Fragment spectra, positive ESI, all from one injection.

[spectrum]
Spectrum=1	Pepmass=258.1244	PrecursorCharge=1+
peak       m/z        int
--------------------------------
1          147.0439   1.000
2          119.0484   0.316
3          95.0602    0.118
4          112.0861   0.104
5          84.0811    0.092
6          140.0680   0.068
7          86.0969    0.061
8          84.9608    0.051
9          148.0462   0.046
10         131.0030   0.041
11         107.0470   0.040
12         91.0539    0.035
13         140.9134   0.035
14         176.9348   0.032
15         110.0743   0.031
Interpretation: Ion C14H16N3O2+, likely [M+H]+ of C14H15N3O2; structure open. Likely class: Cinnamic acids and derivatives. Confidence 0.97. RT = 2.7 min.
Peak assignments: m/z 84.0811 C5H10N+; m/z 95.0602 C5H7N2+; m/z 112.0861 C5H10N3+; m/z 119.0484 C8H7O+; m/z 147.0439 C9H7O2+

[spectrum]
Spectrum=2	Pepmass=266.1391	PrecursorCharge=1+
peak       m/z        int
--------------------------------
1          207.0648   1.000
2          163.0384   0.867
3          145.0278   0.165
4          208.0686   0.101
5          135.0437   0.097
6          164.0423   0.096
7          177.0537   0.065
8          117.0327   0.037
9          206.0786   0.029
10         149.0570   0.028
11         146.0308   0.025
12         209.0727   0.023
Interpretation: Tentative: Caffeoylcholine (C14H20NO4, [M]+), C[N+](C)(C)CCOC(=O)C=Cc1ccc(O)c(O)c1, or a close isomer. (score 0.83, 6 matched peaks). RT = 1.7 min.
Peak assignments: m/z 117.0327 C8H5O+; m/z 135.0437 C8H7O2+; m/z 145.0278 C9H5O2+; m/z 163.0384 C9H7O3+; m/z 207.0648 C11H11O4+

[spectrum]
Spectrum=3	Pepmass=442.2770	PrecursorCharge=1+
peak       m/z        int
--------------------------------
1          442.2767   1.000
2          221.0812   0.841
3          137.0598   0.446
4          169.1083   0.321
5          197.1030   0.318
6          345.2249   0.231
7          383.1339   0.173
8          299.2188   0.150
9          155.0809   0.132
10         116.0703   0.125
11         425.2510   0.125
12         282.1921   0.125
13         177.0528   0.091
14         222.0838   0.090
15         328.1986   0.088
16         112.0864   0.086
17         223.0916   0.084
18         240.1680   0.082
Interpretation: Ion C19H36N7O5+, likely [M+H]+ of C19H35N7O5; structure open. Confidence 0.98. RT = 2.7 min.
Candidates for C19H35N7O5 [M+H]+, with the chance of each: 7% CCC(C)C(NC(=O)CNC(=O)C(N)CCCNC(=N)N)C(=O)N1CCCC1C(=O)O (in silico); 3% CC(C)CC(NC(=O)CNC(=O)C(N)CCCNC(=N)N)C(=O)N1CCCC1C(=O)O (in silico); 90% not listed
Peak assignments: m/z 112.0864 C5H10N3+; m/z 116.0703 C5H10NO2+; m/z 137.0598 C8H9O2+; m/z 155.0809 C7H11N2O2+; m/z 169.1083 C7H13N4O+; m/z 177.0528 C8H7N3O2+•; m/z 197.1030 C8H13N4O2+; m/z 282.1921 C13H24N5O2+; m/z 299.2188 C13H27N6O2+; m/z 328.1986 C14H26N5O4+; m/z 345.2249 C14H29N6O4+; m/z 425.2510 C19H33N6O5+; m/z 442.2767 C19H36N7O5+ precursor

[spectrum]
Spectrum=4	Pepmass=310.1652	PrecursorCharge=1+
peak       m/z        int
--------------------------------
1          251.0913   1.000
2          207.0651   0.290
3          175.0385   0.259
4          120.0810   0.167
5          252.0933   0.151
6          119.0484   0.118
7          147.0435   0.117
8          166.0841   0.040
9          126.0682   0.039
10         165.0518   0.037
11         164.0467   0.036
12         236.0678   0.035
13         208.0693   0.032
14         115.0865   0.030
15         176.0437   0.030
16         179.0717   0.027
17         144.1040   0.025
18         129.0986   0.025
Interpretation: C16H24NO5, [M]+: Sinapine or an isomer (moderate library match). COc1cc(C=CC(=O)OCC[N+](C)(C)C)cc(OC)c1O. (Phenylpropanoids and polyketides > Cinnamic acids and derivatives). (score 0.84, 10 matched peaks). RT = 2.6 min.
Peak assignments: m/z 119.0484 C8H7O+; m/z 147.0435 C9H7O2+; m/z 207.0651 C11H11O4+; m/z 251.0913 C13H15O5+

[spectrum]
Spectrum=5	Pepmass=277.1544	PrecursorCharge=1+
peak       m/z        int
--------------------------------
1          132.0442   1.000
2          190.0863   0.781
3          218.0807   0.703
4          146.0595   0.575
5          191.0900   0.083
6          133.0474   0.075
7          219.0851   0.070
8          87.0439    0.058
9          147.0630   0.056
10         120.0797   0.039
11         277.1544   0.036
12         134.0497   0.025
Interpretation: Ion formula probably C15H21N2O3+. Confidence 0.81. RT = 2.0 min.
Candidates for C15H21N2O3 [M]+, with the chance of each: 13% C[N+](C)(C)CCOC(=O)CC1C(=O)Nc2ccccc21 (in silico); 87% not listed
Peak assignments: m/z 87.0439 C4H7O2+; m/z 132.0442 C8H6NO+; m/z 146.0595 C9H8NO+; m/z 190.0863 C11H12NO2+; m/z 218.0807 C12H12NO3+; m/z 277.1544 C15H21N2O3+ precursor

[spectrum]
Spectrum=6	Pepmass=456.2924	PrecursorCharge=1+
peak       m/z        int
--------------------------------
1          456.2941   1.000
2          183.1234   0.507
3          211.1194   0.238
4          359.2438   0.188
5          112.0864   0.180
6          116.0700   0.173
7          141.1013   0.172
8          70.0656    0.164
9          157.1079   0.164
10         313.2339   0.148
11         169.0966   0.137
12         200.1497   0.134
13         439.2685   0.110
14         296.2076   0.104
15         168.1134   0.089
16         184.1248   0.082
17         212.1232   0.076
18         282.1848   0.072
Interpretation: Ion C20H38N7O5+, likely [M+H]+ of C20H37N7O5; structure open. Likely class: Polypeptides. Confidence 0.98. RT = 2.6 min.
Candidates for C20H37N7O5 [M+H]+, with the chance of each: 7% CCC(C)C(NC(=O)C(C)NC(=O)C(N)CCCNC(=N)N)C(=O)N1CCCC1C(=O)O (in silico); 6% CC(C)CC(NC(=O)C(C)NC(=O)C(N)CCCNC(=N)N)C(=O)N1CCCC1C(=O)O (in silico); 87% not listed
Peak assignments: m/z 70.0656 C4H8N+; m/z 112.0864 C5H10N3+; m/z 116.0700 C5H10NO2+; m/z 141.1013 C7H13N2O+; m/z 157.1079 C6H13N4O+; m/z 168.1134 C8H14N3O+; m/z 169.0966 C8H13N2O2+; m/z 183.1234 C8H15N4O+; m/z 200.1497 C8H18N5O+; m/z 211.1194 C9H15N4O2+; m/z 296.2076 C14H26N5O2+; m/z 313.2339 C14H29N6O2+; m/z 359.2438 C18H29N7O+•; m/z 456.2941 C20H38N7O5+ precursor

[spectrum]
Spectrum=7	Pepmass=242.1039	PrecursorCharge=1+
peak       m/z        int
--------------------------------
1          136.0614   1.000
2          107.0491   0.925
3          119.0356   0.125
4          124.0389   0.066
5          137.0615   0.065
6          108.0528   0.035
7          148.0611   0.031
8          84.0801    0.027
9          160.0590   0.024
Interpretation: Ion C12H12N5O+, likely [M+H]+ of C12H11N5O; structure open. Likely class: Imidazopyrimidines. Confidence 0.97. RT = 2.4 min.
Peak assignments: m/z 107.0491 C7H7O+; m/z 119.0356 C5H3N4+; m/z 136.0614 C5H6N5+

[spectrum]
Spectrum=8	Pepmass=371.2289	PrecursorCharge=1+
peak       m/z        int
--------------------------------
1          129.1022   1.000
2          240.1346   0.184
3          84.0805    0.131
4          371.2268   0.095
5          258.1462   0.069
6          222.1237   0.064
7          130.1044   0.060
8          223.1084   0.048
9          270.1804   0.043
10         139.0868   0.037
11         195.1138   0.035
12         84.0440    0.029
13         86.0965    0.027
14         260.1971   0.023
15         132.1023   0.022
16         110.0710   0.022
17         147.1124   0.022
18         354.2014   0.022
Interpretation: The ion is C17H31N4O5+. Confidence 1.00. RT = 2.9 min.
Candidates, with the chance of each: 6% Glu-Lys-Leu, CC(C)CC(NC(=O)C(CCCCN)NC(=O)C(N)CCC(=O)O)C(=O)O as [M+H-H2O]+; 4% CC(C)CC(NC(=O)C(CCCCN)NC(=O)C1CCC(=O)N1)C(=O)O as [M+H]+ (in silico); 4% Glu-Lys-Ile, CCC(C)C(NC(=O)C(CCCCN)NC(=O)C(N)CCC(=O)O)C(=O)O as [M+H-H2O]+; 86% not listed
Peak assignments: m/z 84.0805 C5H10N+; m/z 129.1022 C6H13N2O+; m/z 222.1237 C11H16N3O2+; m/z 223.1084 C11H15N2O3+; m/z 240.1346 C11H18N3O3+; m/z 270.1804 C13H24N3O3+; m/z 371.2268 C17H31N4O5+ precursor

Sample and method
Source given for the study: food metagenome
Mass spectrometer: maXis
Preparation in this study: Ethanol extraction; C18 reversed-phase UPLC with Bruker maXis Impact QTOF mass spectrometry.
Extract: ethanol
Method: C18 RP-UPLC, Bruker maXis Impact QTOF
Material: food
Dataset: ONR - Human Diet - QTOF
